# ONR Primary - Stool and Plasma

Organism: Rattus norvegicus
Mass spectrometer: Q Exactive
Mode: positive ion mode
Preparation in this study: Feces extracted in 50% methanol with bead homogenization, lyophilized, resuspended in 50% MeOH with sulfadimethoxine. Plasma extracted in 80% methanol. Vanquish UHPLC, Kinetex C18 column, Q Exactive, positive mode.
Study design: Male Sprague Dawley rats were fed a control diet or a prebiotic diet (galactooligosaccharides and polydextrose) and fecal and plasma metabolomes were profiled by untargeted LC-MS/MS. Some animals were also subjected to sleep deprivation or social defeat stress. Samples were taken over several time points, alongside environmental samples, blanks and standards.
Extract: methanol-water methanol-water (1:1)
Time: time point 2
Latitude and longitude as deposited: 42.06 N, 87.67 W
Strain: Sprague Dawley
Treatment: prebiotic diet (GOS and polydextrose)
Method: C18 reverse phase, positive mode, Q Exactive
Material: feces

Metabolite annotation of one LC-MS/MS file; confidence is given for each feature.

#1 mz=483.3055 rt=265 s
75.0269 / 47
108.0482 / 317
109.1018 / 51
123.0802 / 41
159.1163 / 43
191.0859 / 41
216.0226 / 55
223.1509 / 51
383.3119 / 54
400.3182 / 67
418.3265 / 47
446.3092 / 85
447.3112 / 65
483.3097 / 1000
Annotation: Unknown.

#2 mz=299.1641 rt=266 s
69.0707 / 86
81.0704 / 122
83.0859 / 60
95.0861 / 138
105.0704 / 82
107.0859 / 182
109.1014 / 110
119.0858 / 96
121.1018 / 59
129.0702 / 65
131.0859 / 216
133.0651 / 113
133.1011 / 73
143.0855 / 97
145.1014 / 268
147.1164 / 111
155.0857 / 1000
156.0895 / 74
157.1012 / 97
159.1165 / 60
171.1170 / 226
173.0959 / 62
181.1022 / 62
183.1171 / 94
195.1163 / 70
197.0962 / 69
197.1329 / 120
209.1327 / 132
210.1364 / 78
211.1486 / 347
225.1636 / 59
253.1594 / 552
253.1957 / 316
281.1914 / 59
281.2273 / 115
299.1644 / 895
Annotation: Composition C19H23O3+; not identified further.
Peaks:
  69.0707 = C5H9+
  81.0704 = C6H9+
  83.0859 = C6H11+
  95.0861 = C7H11+
  105.0704 = C8H9+ (C11H14O3 lost)
  107.0859 = C8H11+ (C11H12O3 lost)
  109.1014 = C8H13+ (C11H10O3 lost)
  119.0858 = C9H11+ (C10H12O3 lost)
  121.1018 = C9H13+ (C10H10O3 lost)
  129.0702 = C10H9+ (C9H14O3 lost)
  131.0859 = C10H11+ (C9H12O3 lost)
  133.0651 = C9H9O+ (C10H14O2 lost)
  133.1011 = C10H13+ (C9H10O3 lost)
  143.0855 = C11H11+ (C8H12O3 lost)
  145.1014 = C11H13+ (C8H10O3 lost)
  147.1164 = C11H15+ (C8H8O3 lost)
  155.0857 = C12H11+ (C7H12O3 lost)
  157.1012 = C12H13+ (C7H10O3 lost)
  159.1165 = C12H15+ (C7H8O3 lost)
  171.1170 = C13H15+ (C6H8O3 lost)
  173.0959 = C12H13O+ (C7H10O2 lost)
  181.1022 = C14H13+ (C5H10O3 lost)
  183.1171 = C14H15+ (C5H8O3 lost)
  197.0962 = C14H13O+ (C5H10O2 lost)
  197.1329 = C15H17+ (C4H6O3 lost)
  209.1327 = C16H17+ (C3H6O3 lost)
  211.1486 = C16H19+ (C3H4O3 lost)
  225.1636 = C17H21+ (C2H2O3 lost)
  253.1594 = C18H21O+ (CH2O2 lost)
  299.1644 = C19H23O3+ precursor

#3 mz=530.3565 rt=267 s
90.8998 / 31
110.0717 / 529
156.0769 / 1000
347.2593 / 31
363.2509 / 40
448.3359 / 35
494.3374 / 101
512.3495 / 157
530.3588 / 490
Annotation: His-CDCA, C30H47N3O5, [M+H]+, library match (level 2). SMILES CC12CCC3C(C(O)CC4CC(O)CCC43C)C1CCC2C(C)CCC(=O)NC(Cc1c[nH]cn1)C(=O)O Alternative with the same formula: His-HDCA (CC(CCC(=O)NC(Cc1c[nH]cn1)C(=O)O)C1CCC2C3CC(O)C4CC(O)CCC4(C)C3CCC12C).
Peaks:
  110.0717 = C5H8N3+
  156.0769 = C6H10N3O2+
  494.3374 = C30H44N3O3+ (2 H2O lost)
  512.3495 = C30H46N3O4+ (H2O lost)
  530.3588 = C30H48N3O5+ precursor

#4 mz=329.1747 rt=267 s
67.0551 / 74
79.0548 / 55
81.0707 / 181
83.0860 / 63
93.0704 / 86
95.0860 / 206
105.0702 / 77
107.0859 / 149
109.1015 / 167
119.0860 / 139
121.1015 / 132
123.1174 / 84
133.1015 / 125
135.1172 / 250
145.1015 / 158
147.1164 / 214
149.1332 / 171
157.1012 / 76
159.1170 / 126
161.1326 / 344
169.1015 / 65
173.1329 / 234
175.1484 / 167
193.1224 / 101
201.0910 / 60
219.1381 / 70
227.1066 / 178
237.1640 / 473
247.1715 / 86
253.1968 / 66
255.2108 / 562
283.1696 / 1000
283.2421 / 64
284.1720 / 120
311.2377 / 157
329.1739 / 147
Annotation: Composition C20H25O4+; not identified further.
Peaks:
  67.0551 = C5H7+
  79.0548 = C6H7+
  81.0707 = C6H9+
  83.0860 = C6H11+
  93.0704 = C7H9+
  95.0860 = C7H11+
  105.0702 = C8H9+
  107.0859 = C8H11+
  109.1015 = C8H13+
  119.0860 = C9H11+
  121.1015 = C9H13+
  123.1174 = C9H15+
  133.1015 = C10H13+ (C10H12O4 lost)
  135.1172 = C10H15+ (C10H10O4 lost)
  145.1015 = C11H13+ (C9H12O4 lost)
  147.1164 = C11H15+ (C9H10O4 lost)
  149.1332 = C11H17+ (C9H8O4 lost)
  157.1012 = C12H13+ (C8H12O4 lost)
  159.1170 = C12H15+ (C8H10O4 lost)
  161.1326 = C12H17+ (C8H8O4 lost)
  169.1015 = C13H13+ (C7H12O4 lost)
  173.1329 = C13H17+ (C7H8O4 lost)
  175.1484 = C13H19+ (C7H6O4 lost)
  193.1224 = C12H17O2+ (C8H8O2 lost)
  201.0910 = C13H13O2+ (C7H12O2 lost)
  219.1381 = C14H19O2+ (C6H6O2 lost)
  227.1066 = C15H15O2+ (C5H10O2 lost)
  237.1640 = C18H21+ (C2H4O4 lost)
  283.1696 = C19H23O2+ (CH2O2 lost)
  329.1739 = C20H25O4+ precursor

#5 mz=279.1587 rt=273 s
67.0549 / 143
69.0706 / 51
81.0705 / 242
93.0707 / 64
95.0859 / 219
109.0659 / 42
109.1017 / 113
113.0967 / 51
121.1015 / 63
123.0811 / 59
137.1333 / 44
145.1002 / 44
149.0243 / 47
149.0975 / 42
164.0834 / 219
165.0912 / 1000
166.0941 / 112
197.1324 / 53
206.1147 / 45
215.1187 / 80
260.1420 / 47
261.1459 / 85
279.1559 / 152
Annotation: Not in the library, but it fragments like 5'-Carboxy-alpha-chromanol (Cc1c(C)c2c(c(C)c1O)CCC(C)(CCCC(C)C(=O)O)O2) offset by -42.0470 = -C3H6. That gives C16H22O4 ([M+H]+). The scaffold is a hypothesis.
Peaks:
  67.0549 = C5H7+
  69.0706 = C5H9+
  81.0705 = C6H9+ (C10H14O4 lost)
  93.0707 = C7H9+ (C9H14O4 lost)
  95.0859 = C7H11+ (C9H12O4 lost)
  109.0659 = C7H9O+ (C9H14O3 lost)
  109.1017 = C8H13+ (C8H10O4 lost)
  113.0967 = C7H13O+ (C9H10O3 lost)
  121.1015 = C9H13+ (C7H10O4 lost)
  123.0811 = C8H11O+ (C8H12O3 lost)
  164.0834 = C10H12O2+•
  165.0912 = C10H13O2+ (C6H10O2 lost)

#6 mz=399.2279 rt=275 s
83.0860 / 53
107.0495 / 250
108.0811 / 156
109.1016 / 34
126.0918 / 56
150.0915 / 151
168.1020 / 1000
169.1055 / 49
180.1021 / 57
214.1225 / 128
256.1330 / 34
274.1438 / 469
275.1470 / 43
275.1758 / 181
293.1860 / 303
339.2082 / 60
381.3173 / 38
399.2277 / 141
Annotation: Ion C23H31N2O4+, likely [M+H]+ of C23H30N2O4; structure open.
Peaks:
  83.0860 = C6H11+
  107.0495 = C7H7O+
  108.0811 = C7H10N+
  126.0918 = C7H12NO+
  150.0915 = C9H12NO+
  168.1020 = C9H14NO2+
  180.1021 = C10H14NO2+
  214.1225 = C14H16NO+ (C9H15NO3 lost)
  274.1438 = C16H20NO3+ (C7H11NO lost)
  275.1758 = C16H23N2O2+ (C7H8O2 lost)
  293.1860 = C16H25N2O3+ (C7H6O lost)
  339.2082 = C21H27N2O2+ (C2H4O2 lost)
  399.2277 = C23H31N2O4+ precursor

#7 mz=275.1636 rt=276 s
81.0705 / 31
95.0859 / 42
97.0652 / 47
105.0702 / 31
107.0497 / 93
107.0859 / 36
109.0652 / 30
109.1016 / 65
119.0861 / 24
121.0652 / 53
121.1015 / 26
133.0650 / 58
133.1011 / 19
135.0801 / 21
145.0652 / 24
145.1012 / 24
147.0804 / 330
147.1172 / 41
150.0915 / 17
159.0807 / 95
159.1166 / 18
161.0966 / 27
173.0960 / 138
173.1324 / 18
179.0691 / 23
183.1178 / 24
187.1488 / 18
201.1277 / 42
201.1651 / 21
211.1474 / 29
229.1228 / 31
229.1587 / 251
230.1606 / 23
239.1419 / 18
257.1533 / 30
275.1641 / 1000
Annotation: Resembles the [M+H-H2O]+ spectrum of 7-hydroxy-1,4a-dimethyl-9-oxo-7-propan-2-yl-2,3,4,4b,5,6,10,10a-octahydrophenanthrene-1-carboxylic acid (CC(C)C1(O)C=C2C(=O)CC3C(C)(C(=O)O)CCCC3(C)C2CC1, m/z 317.2111); the precursor differs by -C3H6. Ion formula C17H23O3+. The scaffold is a hypothesis.
Peaks:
  81.0705 = C6H9+ (C11H14O3 lost)
  95.0859 = C7H11+ (C10H12O3 lost)
  97.0652 = C6H9O+ (C11H14O2 lost)
  105.0702 = C8H9+ (C9H14O3 lost)
  107.0497 = C7H7O+ (C10H16O2 lost)
  107.0859 = C8H11+ (C9H12O3 lost)
  109.1016 = C8H13+ (C9H10O3 lost)
  119.0861 = C9H11+ (C8H12O3 lost)
  121.0652 = C8H9O+ (C9H14O2 lost)
  121.1015 = C9H13+ (C8H10O3 lost)
  133.0650 = C9H9O+ (C8H14O2 lost)
  133.1011 = C10H13+ (C7H10O3 lost)
  145.1012 = C11H13+ (C6H10O3 lost)
  147.0804 = C10H11O+ (C7H12O2 lost)
  147.1172 = C11H15+ (C6H8O3 lost)
  159.0807 = C11H11O+ (C6H12O2 lost)
  159.1166 = C12H15+ (C5H8O3 lost)
  161.0966 = C11H13O+ (C6H10O2 lost)
  173.0960 = C12H13O+ (C5H10O2 lost)
  173.1324 = C13H17+ (C4H6O3 lost)
  183.1178 = C14H15+ (C3H8O3 lost)
  187.1488 = C14H19+ (C3H4O3 lost)
  201.1277 = C14H17O+ (C3H6O2 lost)
  201.1651 = C15H21+ (C2H2O3 lost)
  229.1228 = C15H17O2+ (C2H6O lost)
  229.1587 = C16H21O+ (CH2O2 lost)
  275.1641 = C17H23O3+ precursor

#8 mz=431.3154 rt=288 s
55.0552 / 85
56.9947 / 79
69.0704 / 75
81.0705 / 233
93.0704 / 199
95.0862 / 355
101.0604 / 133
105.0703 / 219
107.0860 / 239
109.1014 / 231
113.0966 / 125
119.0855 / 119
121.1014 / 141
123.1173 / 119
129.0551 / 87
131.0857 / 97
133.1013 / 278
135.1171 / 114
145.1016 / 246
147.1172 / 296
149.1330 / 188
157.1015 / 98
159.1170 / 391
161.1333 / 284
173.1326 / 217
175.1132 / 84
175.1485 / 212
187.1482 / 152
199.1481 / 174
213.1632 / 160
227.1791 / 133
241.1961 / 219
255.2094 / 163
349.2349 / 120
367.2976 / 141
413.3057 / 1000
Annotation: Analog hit: Muricholic acid | CC(CCC(=O)O)C1CCC2C3C(O)C(O)C4CC(O)CCC4(C)C3CCC12C | [M+H-2H2O]+ | delta +58.0419 | +C3H6O. Ion formula C27H43O4+. The link is tentative.
Peaks:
  55.0552 = C4H7+
  81.0705 = C6H9+
  93.0704 = C7H9+
  95.0862 = C7H11+
  101.0604 = C5H9O2+
  105.0703 = C8H9+
  107.0860 = C8H11+
  109.1014 = C8H13+
  113.0966 = C7H13O+
  119.0855 = C9H11+
  121.1014 = C9H13+
  131.0857 = C10H11+
  133.1013 = C10H13+
  135.1171 = C10H15+
  145.1016 = C11H13+
  147.1172 = C11H15+
  149.1330 = C11H17+
  157.1015 = C12H13+
  159.1170 = C12H15+
  161.1333 = C12H17+
  173.1326 = C13H17+
  175.1132 = C12H15O+
  175.1485 = C13H19+
  187.1482 = C14H19+
  199.1481 = C15H19+
  227.1791 = C17H23+
  241.1961 = C18H25+ (C9H18O4 lost)
  413.3057 = C27H41O3+ (H2O lost)

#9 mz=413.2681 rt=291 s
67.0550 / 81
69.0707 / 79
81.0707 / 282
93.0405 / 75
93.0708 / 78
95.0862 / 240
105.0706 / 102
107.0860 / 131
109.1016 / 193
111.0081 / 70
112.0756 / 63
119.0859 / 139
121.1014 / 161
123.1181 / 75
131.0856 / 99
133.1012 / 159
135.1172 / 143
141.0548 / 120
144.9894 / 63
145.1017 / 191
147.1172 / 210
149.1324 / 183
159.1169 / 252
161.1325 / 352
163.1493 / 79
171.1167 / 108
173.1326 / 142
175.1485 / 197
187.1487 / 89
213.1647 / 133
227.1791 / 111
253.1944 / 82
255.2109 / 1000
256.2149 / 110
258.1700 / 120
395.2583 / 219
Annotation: Composition C26H37O4+; not identified further.
Peaks:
  67.0550 = C5H7+
  69.0707 = C5H9+
  81.0707 = C6H9+
  93.0708 = C7H9+
  95.0862 = C7H11+
  105.0706 = C8H9+
  107.0860 = C8H11+
  109.1016 = C8H13+
  111.0081 = C5H3O3+
  119.0859 = C9H11+
  121.1014 = C9H13+
  123.1181 = C9H15+
  131.0856 = C10H11+
  133.1012 = C10H13+
  135.1172 = C10H15+
  141.0548 = C7H9O3+
  145.1017 = C11H13+
  147.1172 = C11H15+
  149.1324 = C11H17+
  159.1169 = C12H15+
  161.1325 = C12H17+
  163.1493 = C12H19+
  171.1167 = C13H15+
  173.1326 = C13H17+
  175.1485 = C13H19+
  187.1487 = C14H19+
  213.1647 = C16H21+
  227.1791 = C17H23+ (C9H14O4 lost)
  255.2109 = C19H27+ (C7H10O4 lost)
  395.2583 = C26H35O3+ (H2O lost)

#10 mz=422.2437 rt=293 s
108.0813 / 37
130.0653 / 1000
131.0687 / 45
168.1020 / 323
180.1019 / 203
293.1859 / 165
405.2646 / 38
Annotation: Ion C25H32N3O3+, likely [M+H]+ of C25H31N3O3; structure open.
Peaks:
  130.0653 = C9H8N+
  168.1020 = C9H14NO2+
  180.1019 = C10H14NO2+
  293.1859 = C16H25N2O3+ (C9H7N lost)

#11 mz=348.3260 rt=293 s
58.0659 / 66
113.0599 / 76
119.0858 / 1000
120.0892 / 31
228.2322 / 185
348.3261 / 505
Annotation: Ion C23H42NO+, likely [M]+ of C23H42NO; structure open.
Possible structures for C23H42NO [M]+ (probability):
  CCc1ccc(C[N+](C)(C)CCCCCCCCCCCCO)cc1 (in silico) (0.16)
  not listed (0.84)
Peaks:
  58.0659 = C3H8N+
  119.0858 = C9H11+
  228.2322 = C14H30NO+ (C9H12 lost)
  348.3261 = C23H42NO+ precursor

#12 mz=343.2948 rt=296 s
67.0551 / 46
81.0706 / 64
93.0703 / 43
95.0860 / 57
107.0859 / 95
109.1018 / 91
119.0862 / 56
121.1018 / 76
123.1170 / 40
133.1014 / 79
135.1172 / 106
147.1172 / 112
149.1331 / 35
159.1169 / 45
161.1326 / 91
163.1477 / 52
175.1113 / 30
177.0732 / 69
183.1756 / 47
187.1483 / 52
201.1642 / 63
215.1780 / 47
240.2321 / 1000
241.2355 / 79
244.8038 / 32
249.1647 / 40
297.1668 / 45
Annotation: Composition C19H39N2O3+; not identified further.
Peaks:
  67.0551 = C5H7+
  81.0706 = C6H9+
  93.0703 = C7H9+
  95.0860 = C7H11+
  107.0859 = C8H11+
  109.1018 = C8H13+
  119.0862 = C9H11+
  121.1018 = C9H13+
  133.1014 = C10H13+
  135.1172 = C10H15+
  147.1172 = C11H15+ (C8H24N2O3 lost)
  159.1169 = C12H15+ (C7H24N2O3 lost)
  161.1326 = C12H17+ (C7H22N2O3 lost)
  163.1477 = C12H19+ (C7H20N2O3 lost)
  183.1756 = C12H23O+ (C7H16N2O2 lost)
  187.1483 = C14H19+ (C5H20N2O3 lost)
  240.2321 = C15H30NO+ (C4H9NO2 lost)
